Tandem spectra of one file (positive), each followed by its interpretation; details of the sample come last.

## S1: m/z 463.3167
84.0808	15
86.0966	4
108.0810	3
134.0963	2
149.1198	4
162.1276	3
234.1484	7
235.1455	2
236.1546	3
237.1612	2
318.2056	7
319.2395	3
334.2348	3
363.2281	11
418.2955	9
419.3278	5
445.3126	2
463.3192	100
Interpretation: Best ion formula, uncertain: C26H43N2O5+. Eluted at 9.5 min. Collision energy 32.
Fragment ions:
84.0808 C5H10N+
86.0966 C5H12N+
108.0810 C7H10N+
134.0963 C9H12N+
149.1198 C10H15N+•
162.1276 C11H16N+
234.1484 C14H20NO2+
318.2056 C19H28NO3+ loss of C7H15NO2
319.2395 C19H31N2O2+ loss of C7H12O3
363.2281 C20H31N2O4+ loss of C6H12O
418.2955 C25H40NO4+ loss of CH3NO
419.3278 C25H43N2O3+ loss of CO2
463.3192 C26H43N2O5+ precursor

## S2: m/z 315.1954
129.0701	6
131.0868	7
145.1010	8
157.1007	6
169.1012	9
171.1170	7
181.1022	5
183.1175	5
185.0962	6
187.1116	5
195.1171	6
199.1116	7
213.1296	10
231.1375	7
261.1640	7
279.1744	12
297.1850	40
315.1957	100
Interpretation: Ion formula C20H27O3+; adduct and structure open. Eluted at 9.5 min. Collision energy 32.
Fragment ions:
129.0701 C10H9+ loss of C10H18O3
145.1010 C11H13+ loss of C9H14O3
157.1007 C12H13+ loss of C8H14O3
169.1012 C13H13+ loss of C7H14O3
171.1170 C13H15+ loss of C7H12O3
181.1022 C14H13+ loss of C6H14O3
183.1175 C14H15+ loss of C6H12O3
185.0962 C13H13O+ loss of C7H14O2
187.1116 C13H15O+ loss of C7H12O2
195.1171 C15H15+ loss of C5H12O3
199.1116 C14H15O+ loss of C6H12O2
231.1375 C15H19O2+ loss of C5H8O
261.1640 C20H21+ loss of 3 H2O
279.1744 C20H23O+ loss of 2 H2O
297.1850 C20H25O2+ loss of H2O
315.1957 C20H27O3+ precursor

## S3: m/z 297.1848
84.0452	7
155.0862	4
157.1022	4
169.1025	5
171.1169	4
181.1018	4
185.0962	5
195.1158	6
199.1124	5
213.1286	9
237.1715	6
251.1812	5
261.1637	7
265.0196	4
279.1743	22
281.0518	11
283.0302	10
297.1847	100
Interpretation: Ion formula C20H25O2+; adduct and structure open. Eluted at 9.5 min. Collision energy 32.
Fragment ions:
155.0862 C12H11+ loss of C8H14O2
157.1022 C12H13+ loss of C8H12O2
171.1169 C13H15+ loss of C7H10O2
181.1018 C14H13+ loss of C6H12O2
185.0962 C13H13O+ loss of C7H12O
199.1124 C14H15O+ loss of C6H10O
213.1286 C15H17O+ loss of C5H8O
261.1637 C20H21+ loss of 2 H2O
279.1743 C20H23O+ loss of H2O
297.1847 C20H25O2+ precursor

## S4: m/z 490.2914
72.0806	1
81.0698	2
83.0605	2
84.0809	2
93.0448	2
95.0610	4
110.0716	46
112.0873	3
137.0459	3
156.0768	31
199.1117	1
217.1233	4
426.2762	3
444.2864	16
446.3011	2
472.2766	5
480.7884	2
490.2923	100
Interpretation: Level 3: related to the [M+H]+ ion of His-bMCA, CC(CCC(=O)NC(Cc1c[nH]cn1)C(=O)O)C1CCC2C3C(O)C(O)C4CC(O)CCC4(C)C3CCC12C, with -C4H8 (-56.0626 Da). (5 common, 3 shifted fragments) Likely C26H39N3O6, observed as [M+H]+. The link is tentative. Eluted at 9.5 min. Collision energy 32.
Fragment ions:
83.0605 C4H7N2+
93.0448 C5H5N2+
95.0610 C5H7N2+
110.0716 C5H8N3+
156.0768 C6H10N3O2+
426.2762 C25H36N3O3+ loss of CH2O2 + H2O
444.2864 C25H38N3O4+ loss of CH2O2
490.2923 C26H40N3O6+ precursor

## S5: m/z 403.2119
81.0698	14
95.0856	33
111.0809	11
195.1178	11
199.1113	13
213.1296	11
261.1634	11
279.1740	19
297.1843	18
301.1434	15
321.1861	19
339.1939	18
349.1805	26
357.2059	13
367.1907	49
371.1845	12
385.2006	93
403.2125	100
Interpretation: Best ion formula, uncertain: C23H31O6+. Eluted at 9.5 min. Collision energy 32.
Fragment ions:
81.0698 C6H9+
95.0856 C7H11+
111.0809 C7H11O+
195.1178 C15H15+
199.1113 C14H15O+
261.1634 C20H21+ loss of C3H10O6
279.1740 C20H23O+ loss of C3H8O5
297.1843 C20H25O2+ loss of C3H6O4
301.1434 C18H21O4+ loss of C5H10O2
321.1861 C22H25O2+ loss of CH6O4
349.1805 C23H25O3+ loss of 3 H2O
357.2059 C22H29O4+ loss of CH2O2
367.1907 C23H27O4+ loss of 2 H2O
371.1845 C22H27O5+ loss of CH4O
385.2006 C23H29O5+ loss of H2O
403.2125 C23H31O6+ precursor

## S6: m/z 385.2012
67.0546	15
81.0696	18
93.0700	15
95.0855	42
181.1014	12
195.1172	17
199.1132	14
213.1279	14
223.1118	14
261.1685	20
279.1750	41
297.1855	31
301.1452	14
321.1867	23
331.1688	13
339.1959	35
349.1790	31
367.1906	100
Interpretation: Ion formula C23H29O5+; adduct and structure open. Eluted at 9.5 min. Collision energy 32.
Fragment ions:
67.0546 C5H7+
81.0696 C6H9+
93.0700 C7H9+
95.0855 C7H11+
181.1014 C14H13+
195.1172 C15H15+ loss of C8H14O5
213.1279 C15H17O+ loss of C8H12O4
223.1118 C16H15O+ loss of C7H14O4
279.1750 C20H23O+ loss of C3H6O4
297.1855 C20H25O2+ loss of C3H4O3
331.1688 C23H23O2+ loss of 3 H2O
339.1959 C22H27O3+ loss of CH2O2
349.1790 C23H25O3+ loss of 2 H2O
367.1906 C23H27O4+ loss of H2O

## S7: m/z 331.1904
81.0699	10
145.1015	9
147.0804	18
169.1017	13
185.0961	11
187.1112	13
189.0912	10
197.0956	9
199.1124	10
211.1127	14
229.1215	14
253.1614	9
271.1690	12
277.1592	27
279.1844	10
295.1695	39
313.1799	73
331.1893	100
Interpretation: Ion formula C20H27O4+; adduct and structure open. Eluted at 9.5 min. Collision energy 32.
Fragment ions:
81.0699 C6H9+
145.1015 C11H13+ loss of C9H14O4
147.0804 C10H11O+ loss of C10H16O3
169.1017 C13H13+ loss of C7H14O4
185.0961 C13H13O+ loss of C7H14O3
187.1112 C13H15O+ loss of C7H12O3
189.0912 C12H13O2+ loss of C8H14O2
197.0956 C14H13O+ loss of C6H14O3
199.1124 C14H15O+ loss of C6H12O3
211.1127 C15H15O+ loss of C5H12O3
271.1690 C18H23O2+ loss of C2H4O2
277.1592 C20H21O+ loss of 3 H2O
295.1695 C20H23O2+ loss of 2 H2O
313.1799 C20H25O3+ loss of H2O
331.1893 C20H27O4+ precursor

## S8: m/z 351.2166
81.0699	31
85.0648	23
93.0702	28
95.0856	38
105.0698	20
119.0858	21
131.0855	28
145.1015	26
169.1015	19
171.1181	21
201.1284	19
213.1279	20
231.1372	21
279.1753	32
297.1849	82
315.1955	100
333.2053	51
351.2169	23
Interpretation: Level 3: related to the [M+H-H2O]+ ion of dinoprost, CCCCCC(O)C=CC1C(O)CC(O)C1CC=CCCCC(=O)O, with +O -H2 (+13.9793 Da). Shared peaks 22, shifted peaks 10. That gives C20H31O5+. The link is tentative. Eluted at 9.5 min. Collision energy 32.
Fragment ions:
81.0699 C6H9+
85.0648 C5H9O+
93.0702 C7H9+
95.0856 C7H11+
105.0698 C8H9+
119.0858 C9H11+
131.0855 C10H11+
145.1015 C11H13+
297.1849 C20H25O2+ loss of 3 H2O
315.1955 C20H27O3+ loss of 2 H2O
333.2053 C20H29O4+ loss of H2O
351.2169 C20H31O5+ precursor

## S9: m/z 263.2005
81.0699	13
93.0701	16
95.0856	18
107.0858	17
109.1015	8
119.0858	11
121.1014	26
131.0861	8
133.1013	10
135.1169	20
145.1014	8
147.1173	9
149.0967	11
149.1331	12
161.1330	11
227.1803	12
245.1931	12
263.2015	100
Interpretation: Ion formula C17H27O2+; adduct and structure open. Eluted at 9.5 min. Collision energy 32.
Fragment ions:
81.0699 C6H9+ loss of C11H18O2
93.0701 C7H9+ loss of C10H18O2
95.0856 C7H11+ loss of C10H16O2
107.0858 C8H11+ loss of C9H16O2
109.1015 C8H13+ loss of C9H14O2
119.0858 C9H11+ loss of C8H16O2
121.1014 C9H13+ loss of C8H14O2
131.0861 C10H11+ loss of C7H16O2
133.1013 C10H13+ loss of C7H14O2
135.1169 C10H15+ loss of C7H12O2
145.1014 C11H13+ loss of C6H14O2
147.1173 C11H15+ loss of C6H12O2
149.0967 C10H13O+ loss of C7H14O
149.1331 C11H17+ loss of C6H10O2
161.1330 C12H17+ loss of C5H10O2
227.1803 C17H23+ loss of 2 H2O
263.2015 C17H27O2+ precursor

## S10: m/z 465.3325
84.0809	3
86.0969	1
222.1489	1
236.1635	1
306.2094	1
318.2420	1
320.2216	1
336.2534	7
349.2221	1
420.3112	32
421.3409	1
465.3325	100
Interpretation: Best ion formula, uncertain: C26H45N2O5+. Eluted at 9.5 min. Collision energy 32.
Fragment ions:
84.0809 C5H10N+
336.2534 C20H34NO3+ loss of C6H11NO2
420.3112 C25H42NO4+ loss of CH3NO
465.3325 C26H45N2O5+ precursor

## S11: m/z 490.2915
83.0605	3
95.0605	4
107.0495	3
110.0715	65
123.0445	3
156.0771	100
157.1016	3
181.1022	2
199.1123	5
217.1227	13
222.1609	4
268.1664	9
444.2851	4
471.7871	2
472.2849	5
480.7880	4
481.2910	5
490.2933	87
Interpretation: Level 3: related to the [M+H]+ ion of His-bMCA, CC(CCC(=O)NC(Cc1c[nH]cn1)C(=O)O)C1CCC2C3C(O)C(O)C4CC(O)CCC4(C)C3CCC12C, with -C4H8 (-56.0626 Da). (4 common, 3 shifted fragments) So [M+H]+ of C26H39N3O6. The formula is firmer than the structure. Eluted at 9.6 min. Collision energy 32.
Fragment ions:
83.0605 C4H7N2+
95.0605 C5H7N2+
110.0715 C5H8N3+
156.0771 C6H10N3O2+
444.2851 C25H38N3O4+ loss of CH2O2
490.2933 C26H40N3O6+ precursor

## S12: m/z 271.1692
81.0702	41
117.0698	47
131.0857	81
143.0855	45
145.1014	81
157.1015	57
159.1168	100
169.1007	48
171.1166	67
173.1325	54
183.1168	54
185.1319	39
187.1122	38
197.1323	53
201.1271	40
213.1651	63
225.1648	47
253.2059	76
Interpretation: Ion formula C18H23O2+; adduct and structure open. Eluted at 9.6 min. Collision energy 32.
Fragment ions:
81.0702 C6H9+ loss of C12H14O2
117.0698 C9H9+ loss of C9H14O2
131.0857 C10H11+ loss of C8H12O2
143.0855 C11H11+ loss of C7H12O2
145.1014 C11H13+ loss of C7H10O2
157.1015 C12H13+ loss of C6H10O2
159.1168 C12H15+ loss of C6H8O2
169.1007 C13H13+ loss of C5H10O2
171.1166 C13H15+ loss of C5H8O2
173.1325 C13H17+ loss of C5H6O2
183.1168 C14H15+ loss of C4H8O2
185.1319 C14H17+ loss of C4H6O2
187.1122 C13H15O+ loss of C5H8O
197.1323 C15H17+ loss of C3H6O2
201.1271 C14H17O+ loss of C4H6O
225.1648 C17H21+ loss of CH2O2

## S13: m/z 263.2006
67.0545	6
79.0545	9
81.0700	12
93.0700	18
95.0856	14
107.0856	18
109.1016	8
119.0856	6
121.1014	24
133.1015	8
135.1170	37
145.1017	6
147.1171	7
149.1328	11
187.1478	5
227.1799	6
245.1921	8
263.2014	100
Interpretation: Ion formula C17H27O2+; adduct and structure open. Eluted at 9.6 min. Collision energy 32.
Fragment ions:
67.0545 C5H7+ loss of C12H20O2
79.0545 C6H7+ loss of C11H20O2
81.0700 C6H9+ loss of C11H18O2
93.0700 C7H9+ loss of C10H18O2
95.0856 C7H11+ loss of C10H16O2
107.0856 C8H11+ loss of C9H16O2
109.1016 C8H13+ loss of C9H14O2
119.0856 C9H11+ loss of C8H16O2
121.1014 C9H13+ loss of C8H14O2
133.1015 C10H13+ loss of C7H14O2
135.1170 C10H15+ loss of C7H12O2
145.1017 C11H13+ loss of C6H14O2
147.1171 C11H15+ loss of C6H12O2
149.1328 C11H17+ loss of C6H10O2
187.1478 C14H19+ loss of C3H8O2
227.1799 C17H23+ loss of 2 H2O
263.2014 C17H27O2+ precursor

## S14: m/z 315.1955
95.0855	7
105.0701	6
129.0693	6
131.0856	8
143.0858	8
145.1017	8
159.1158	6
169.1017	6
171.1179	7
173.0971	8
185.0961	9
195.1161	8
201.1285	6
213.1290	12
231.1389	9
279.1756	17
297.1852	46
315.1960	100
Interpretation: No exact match. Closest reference: Dydrogesterone, CC(=O)C1CCC2C3=CC=C4CC(=O)CCC4(C)C3CCC12C ([M+H]+ 313.2162), shifted by +1.9793 (+O -CH2). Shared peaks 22, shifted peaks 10. Ion C20H27O3+, neutral C20H26O3. The link is tentative. Eluted at 9.6 min. Collision energy 32.
Fragment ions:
95.0855 C7H11+
105.0701 C8H9+
131.0856 C10H11+ loss of C10H16O3
143.0858 C11H11+ loss of C9H16O3
145.1017 C11H13+ loss of C9H14O3
169.1017 C13H13+ loss of C7H14O3
171.1179 C13H15+ loss of C7H12O3
173.0971 C12H13O+ loss of C8H14O2
185.0961 C13H13O+ loss of C7H14O2
195.1161 C15H15+ loss of C5H12O3
231.1389 C15H19O2+ loss of C5H8O
279.1756 C20H23O+ loss of 2 H2O
297.1852 C20H25O2+ loss of H2O
315.1960 C20H27O3+ precursor

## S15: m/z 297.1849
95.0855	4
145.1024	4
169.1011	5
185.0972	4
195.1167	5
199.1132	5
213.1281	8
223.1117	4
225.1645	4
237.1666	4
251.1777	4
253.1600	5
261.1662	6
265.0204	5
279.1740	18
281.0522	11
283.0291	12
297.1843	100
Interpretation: Ion formula C20H25O2+; adduct and structure open. Eluted at 9.6 min. Collision energy 32.
Fragment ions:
95.0855 C7H11+
169.1011 C13H13+ loss of C7H12O2
185.0972 C13H13O+ loss of C7H12O
195.1167 C15H15+ loss of C5H10O2
213.1281 C15H17O+ loss of C5H8O
223.1117 C16H15O+ loss of C4H10O
225.1645 C17H21+ loss of C3H4O2
279.1740 C20H23O+ loss of H2O
297.1843 C20H25O2+ precursor

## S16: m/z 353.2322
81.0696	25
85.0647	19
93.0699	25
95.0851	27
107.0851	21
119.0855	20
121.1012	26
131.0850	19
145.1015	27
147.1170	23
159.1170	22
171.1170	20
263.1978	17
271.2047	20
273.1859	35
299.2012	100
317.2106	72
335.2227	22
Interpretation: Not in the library, but it fragments like 16,16-dimethyl Prostaglandin E1 (CCCCC(C)(C)C(O)C=CC1C(O)CC(=O)C1CCCCCCC(=O)O) offset by -30.0470 = -C2H6. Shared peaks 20, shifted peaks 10. Formula C20H32O5, [M+H]+. The scaffold is a hypothesis. Eluted at 9.6 min. Collision energy 32.
Fragment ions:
81.0696 C6H9+
93.0699 C7H9+
95.0851 C7H11+
107.0851 C8H11+
121.1012 C9H13+
131.0850 C10H11+
145.1015 C11H13+
147.1170 C11H15+
159.1170 C12H15+ loss of C8H18O5
171.1170 C13H15+ loss of C7H18O5
273.1859 C18H25O2+ loss of C2H8O3
299.2012 C20H27O2+ loss of 3 H2O
317.2106 C20H29O3+ loss of 2 H2O
335.2227 C20H31O4+ loss of H2O

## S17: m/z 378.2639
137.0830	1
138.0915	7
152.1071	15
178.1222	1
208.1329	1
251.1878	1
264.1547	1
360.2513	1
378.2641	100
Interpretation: Ion formula C22H36NO4+; adduct and structure open. Eluted at 9.6 min. Collision energy 32.
Fragment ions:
138.0915 C8H12NO+
152.1071 C9H14NO+
178.1222 C11H16NO+
208.1329 C12H18NO2+ loss of C10H18O2
378.2641 C22H36NO4+ precursor

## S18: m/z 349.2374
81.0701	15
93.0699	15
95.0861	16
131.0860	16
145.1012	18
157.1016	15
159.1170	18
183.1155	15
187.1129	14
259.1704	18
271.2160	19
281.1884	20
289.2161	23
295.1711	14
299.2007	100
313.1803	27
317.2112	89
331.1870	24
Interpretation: Ion formula C21H33O4+; adduct and structure open. Eluted at 9.6 min. Collision energy 32.
Fragment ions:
81.0701 C6H9+
93.0699 C7H9+
95.0861 C7H11+
131.0860 C10H11+
145.1012 C11H13+
157.1016 C12H13+ loss of C9H20O4
159.1170 C12H15+ loss of C9H18O4
187.1129 C13H15O+ loss of C8H18O3
259.1704 C17H23O2+ loss of C4H10O2
289.2161 C19H29O2+ loss of C2H4O2
299.2007 C20H27O2+ loss of CH6O2
317.2112 C20H29O3+ loss of CH4O

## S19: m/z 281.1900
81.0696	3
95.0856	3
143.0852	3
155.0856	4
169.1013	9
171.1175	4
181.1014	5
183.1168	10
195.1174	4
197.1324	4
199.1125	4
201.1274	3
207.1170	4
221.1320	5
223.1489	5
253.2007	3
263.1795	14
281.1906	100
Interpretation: Ion formula C20H25O+; adduct and structure open. Eluted at 9.6 min. Collision energy 32.
Fragment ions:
81.0696 C6H9+
95.0856 C7H11+ loss of C13H14O
143.0852 C11H11+ loss of C9H14O
155.0856 C12H11+ loss of C8H14O
169.1013 C13H13+ loss of C7H12O
171.1175 C13H15+ loss of C7H10O
181.1014 C14H13+ loss of C6H12O
183.1168 C14H15+ loss of C6H10O
195.1174 C15H15+ loss of C5H10O
197.1324 C15H17+ loss of C5H8O
199.1125 C14H15O+ loss of C6H10
201.1274 C14H17O+ loss of C6H8
207.1170 C16H15+ loss of C4H10O
221.1320 C17H17+ loss of C3H8O
223.1489 C17H19+ loss of C3H6O
263.1795 C20H23+ loss of H2O
281.1906 C20H25O+ precursor

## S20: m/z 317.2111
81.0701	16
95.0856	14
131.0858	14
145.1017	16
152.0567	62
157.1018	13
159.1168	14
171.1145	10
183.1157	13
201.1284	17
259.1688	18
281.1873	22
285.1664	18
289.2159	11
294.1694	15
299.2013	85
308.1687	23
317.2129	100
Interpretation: Ion formula C20H29O3+; adduct and structure open. Eluted at 9.7 min. Collision energy 32.
Fragment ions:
81.0701 C6H9+
95.0856 C7H11+
131.0858 C10H11+ loss of C10H18O3
145.1017 C11H13+ loss of C9H16O3
157.1018 C12H13+ loss of C8H16O3
159.1168 C12H15+ loss of C8H14O3
201.1284 C14H17O+ loss of C6H12O2
259.1688 C17H23O2+ loss of C3H6O
289.2159 C19H29O2+ loss of CO
299.2013 C20H27O2+ loss of H2O
317.2129 C20H29O3+ precursor

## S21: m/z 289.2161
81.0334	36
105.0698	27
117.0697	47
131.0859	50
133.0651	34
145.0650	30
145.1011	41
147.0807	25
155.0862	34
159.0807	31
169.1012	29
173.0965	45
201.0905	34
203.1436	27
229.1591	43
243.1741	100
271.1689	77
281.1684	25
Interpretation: Ion formula C19H29O2+; adduct and structure open. Eluted at 9.7 min. Collision energy 32.
Fragment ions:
81.0334 C5H5O+
105.0698 C8H9+ loss of C11H20O2
117.0697 C9H9+ loss of C10H20O2
131.0859 C10H11+ loss of C9H18O2
133.0651 C9H9O+ loss of C10H20O
145.0650 C10H9O+ loss of C9H20O
145.1011 C11H13+ loss of C8H16O2
147.0807 C10H11O+ loss of C9H18O
155.0862 C12H11+ loss of C7H18O2
159.0807 C11H11O+ loss of C8H18O
173.0965 C12H13O+ loss of C7H16O
203.1436 C14H19O+ loss of C5H10O
229.1591 C16H21O+ loss of C3H8O
243.1741 C17H23O+ loss of C2H6O

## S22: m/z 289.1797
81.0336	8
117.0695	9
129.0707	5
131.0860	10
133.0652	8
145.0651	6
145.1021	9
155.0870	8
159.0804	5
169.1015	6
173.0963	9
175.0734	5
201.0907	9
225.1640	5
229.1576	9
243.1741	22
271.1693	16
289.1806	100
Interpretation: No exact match. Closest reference: Prostaglandin E2, CCCCCC(O)C=CC1C(O)CC(=O)C1CC=CCCCC(=O)O ([M+H-2H2O]+ 317.2111), shifted by -28.0313 (-C2H4). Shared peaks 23, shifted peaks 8. Ion formula C18H25O3+. The link is tentative. Eluted at 9.7 min. Collision energy 32.
Fragment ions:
117.0695 C9H9+ loss of C9H16O3
129.0707 C10H9+ loss of C8H16O3
131.0860 C10H11+ loss of C8H14O3
133.0652 C9H9O+ loss of C9H16O2
145.0651 C10H9O+ loss of C8H16O2
145.1021 C11H13+ loss of C7H12O3
159.0804 C11H11O+ loss of C7H14O2
169.1015 C13H13+ loss of C5H12O3
173.0963 C12H13O+ loss of C6H12O2
225.1640 C17H21+ loss of CH2O2 + H2O
243.1741 C17H23O+ loss of CH2O2
271.1693 C18H23O2+ loss of H2O
289.1806 C18H25O3+ precursor

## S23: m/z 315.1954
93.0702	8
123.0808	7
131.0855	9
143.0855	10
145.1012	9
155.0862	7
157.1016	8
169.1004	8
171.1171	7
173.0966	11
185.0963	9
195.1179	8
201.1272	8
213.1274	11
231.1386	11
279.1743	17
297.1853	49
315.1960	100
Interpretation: Ion formula C20H27O3+; adduct and structure open. Eluted at 9.7 min. Collision energy 32.
Fragment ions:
93.0702 C7H9+
123.0808 C8H11O+ loss of C12H16O2
131.0855 C10H11+ loss of C10H16O3
143.0855 C11H11+ loss of C9H16O3
145.1012 C11H13+ loss of C9H14O3
155.0862 C12H11+ loss of C8H16O3
157.1016 C12H13+ loss of C8H14O3
171.1171 C13H15+ loss of C7H12O3
173.0966 C12H13O+ loss of C8H14O2
185.0963 C13H13O+ loss of C7H14O2
195.1179 C15H15+ loss of C5H12O3
201.1272 C14H17O+ loss of C6H10O2
213.1274 C15H17O+ loss of C5H10O2
231.1386 C15H19O2+ loss of C5H8O
279.1743 C20H23O+ loss of 2 H2O
297.1853 C20H25O2+ loss of H2O
315.1960 C20H27O3+ precursor

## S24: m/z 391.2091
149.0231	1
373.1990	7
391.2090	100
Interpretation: Likely formula C20H32O6 ([M+Na]+, ion C20H32NaO6+). Class: Fatty Acyls. Eluted at 9.7 min. Collision energy 32.
Possible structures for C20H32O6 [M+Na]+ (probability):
0.07 20-hydroxy-PGE2 (LMFA03010014), O=C(O)CCCC=CCC1C(=O)CC(O)C1C=CC(O)CCCCCO
0.05 19(R)-hydroxy Prostaglandin E2, CC(O)CCCC(O)C=CC1C(O)CC(=O)C1CC=CCCCC(=O)O
0.04 15S-hydroperoxy-PGE2, CCCCCC(C=CC1C(O)CC(=O)C1CC=CCCCC(=O)O)OO
0.84 not listed
Fragment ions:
149.0231 C8H5O3+
373.1990 C20H30NaO5+ loss of H2O
391.2090 C20H32NaO6+ precursor

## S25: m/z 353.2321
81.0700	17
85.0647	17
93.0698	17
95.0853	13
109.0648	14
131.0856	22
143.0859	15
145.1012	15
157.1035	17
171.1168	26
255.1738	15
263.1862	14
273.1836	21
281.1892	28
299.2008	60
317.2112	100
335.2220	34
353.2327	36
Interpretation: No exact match. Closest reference: Carboprost, CCCCCC(C)(O)C=CC1C(O)CC(O)C1CC=CCCCC(=O)O ([M+H-H2O]+ 351.2530), shifted by +1.9793 (+O -CH2). 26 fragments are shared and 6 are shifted. Ion formula C20H33O5+. The formula is firmer than the structure. Eluted at 9.7 min. Collision energy 32.
Fragment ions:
81.0700 C6H9+
93.0698 C7H9+
95.0853 C7H11+
109.0648 C7H9O+
131.0856 C10H11+
143.0859 C11H11+
145.1012 C11H13+
171.1168 C13H15+ loss of C7H18O5
299.2008 C20H27O2+ loss of 3 H2O
317.2112 C20H29O3+ loss of 2 H2O
335.2220 C20H31O4+ loss of H2O
353.2327 C20H33O5+ precursor

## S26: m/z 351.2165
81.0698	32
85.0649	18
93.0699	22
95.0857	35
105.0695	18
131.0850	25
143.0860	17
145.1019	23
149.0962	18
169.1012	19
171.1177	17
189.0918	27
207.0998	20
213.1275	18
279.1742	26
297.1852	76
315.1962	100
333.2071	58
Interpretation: Likely formula C20H30O5 ([M+H]+, ion C20H31O5+). Eluted at 9.7 min. Collision energy 32.
Fragment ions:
81.0698 C6H9+
85.0649 C5H9O+
93.0699 C7H9+
95.0857 C7H11+
105.0695 C8H9+
131.0850 C10H11+
143.0860 C11H11+
145.1019 C11H13+
149.0962 C10H13O+
169.1012 C13H13+ loss of C7H18O5
171.1177 C13H15+ loss of C7H16O5
189.0918 C12H13O2+ loss of C8H18O3
279.1742 C20H23O+ loss of H8O4
297.1852 C20H25O2+ loss of 3 H2O
315.1962 C20H27O3+ loss of 2 H2O
333.2071 C20H29O4+ loss of H2O

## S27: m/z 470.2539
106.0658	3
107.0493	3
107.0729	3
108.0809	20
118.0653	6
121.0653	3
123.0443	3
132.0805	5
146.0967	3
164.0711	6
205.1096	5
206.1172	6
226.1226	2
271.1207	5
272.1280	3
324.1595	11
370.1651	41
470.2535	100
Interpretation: Ion formula C27H36NO6+; adduct and structure open. Eluted at 9.7 min. Collision energy 32.
Fragment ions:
106.0658 C7H8N+
107.0493 C7H7O+
108.0809 C7H10N+
118.0653 C8H8N+
121.0653 C8H9O+
123.0443 C7H7O2+
132.0805 C9H10N+
146.0967 C10H12N+
164.0711 C9H10NO2+
205.1096 C12H15NO2+•
206.1172 C12H16NO2+
226.1226 C15H16NO+
271.1207 C16H17NO3+•
272.1280 C16H18NO3+ loss of C11H18O3
324.1595 C20H22NO3+ loss of C7H14O3
370.1651 C21H24NO5+ loss of C6H12O
470.2535 C27H36NO6+ precursor

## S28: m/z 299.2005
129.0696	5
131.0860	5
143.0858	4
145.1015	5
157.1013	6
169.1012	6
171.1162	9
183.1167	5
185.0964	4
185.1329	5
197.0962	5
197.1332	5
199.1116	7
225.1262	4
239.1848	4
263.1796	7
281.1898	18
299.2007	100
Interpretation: Ion formula C20H27O2+; adduct and structure open. Eluted at 9.7 min. Collision energy 32.
Fragment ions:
129.0696 C10H9+ loss of C10H18O2
131.0860 C10H11+ loss of C10H16O2
143.0858 C11H11+ loss of C9H16O2
145.1015 C11H13+ loss of C9H14O2
157.1013 C12H13+ loss of C8H14O2
169.1012 C13H13+ loss of C7H14O2
171.1162 C13H15+ loss of C7H12O2
183.1167 C14H15+ loss of C6H12O2
185.0964 C13H13O+ loss of C7H14O
185.1329 C14H17+ loss of C6H10O2
197.0962 C14H13O+ loss of C6H14O
197.1332 C15H17+ loss of C5H10O2
199.1116 C14H15O+ loss of C6H12O
263.1796 C20H23+ loss of 2 H2O
281.1898 C20H25O+ loss of H2O
299.2007 C20H27O2+ precursor

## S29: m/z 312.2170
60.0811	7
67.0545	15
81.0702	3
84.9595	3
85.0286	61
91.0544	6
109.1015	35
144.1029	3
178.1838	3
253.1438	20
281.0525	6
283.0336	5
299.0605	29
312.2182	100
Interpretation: CAR 10:2, C17H29NO4, [M+H]+; acylcarnitine by its class-specific fragments. Eluted at 9.7 min. Collision energy 32.
Fragment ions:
60.0811 C3H10N+
67.0545 C5H7+
81.0702 C6H9+
85.0286 C4H5O2+
91.0544 C7H7+
109.1015 C8H13+
144.1029 C7H14NO2+ loss of C10H16O2
253.1438 C14H21O4+ loss of C3H9N
312.2182 C17H30NO4+ precursor

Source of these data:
Species: Homo sapiens
Mass spectrometer: Thermo Q Exactive HF-X Orbitrap
Birth outcome: Live birth
Clinical group: low semen quality
Material: seminal plasma
Sample: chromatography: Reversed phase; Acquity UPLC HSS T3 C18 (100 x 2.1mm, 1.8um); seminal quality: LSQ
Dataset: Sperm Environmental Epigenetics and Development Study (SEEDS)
